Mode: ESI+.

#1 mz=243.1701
strong (>30%): 198.1487 [C11H20NO2+ loss of CH3NO] 226.1435 [C12H20NO3+ loss of NH3]
medium (5-30%): 57.0707 [C4H9+ loss of C8H14N2O3] 98.0964 [C6H12N+ loss of C6H11NO3] 98.9842 101.0960 [C6H13O+ loss of C6H10N2O2] 114.0912 [C6H12NO+ loss of C6H11NO2] 116.1069 [C6H14NO+ loss of C6H9NO2] 128.0704 [C6H10NO2+ loss of C6H13NO] 243.1689 [C12H23N2O3+ (precursor)]
Interpretation: Likely formula C12H22N2O3 ([M+H]+, ion C12H23N2O3+). Eluted at 1.5 min.
Possible structures for C12H22N2O3 [M+H]+ (probability): 0.12 NC(=O)CCCCC(=O)NCCCCCC=O (in silico); 0.88 other

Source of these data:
Source given for the study: built environment
Instrument: Q Exactive
Setting: research building
Extract: 50% ethanol
Surface location: floor_lab
Method: C18 positive ESI Q Exactive Plus
Material: cloth surface swab
Project: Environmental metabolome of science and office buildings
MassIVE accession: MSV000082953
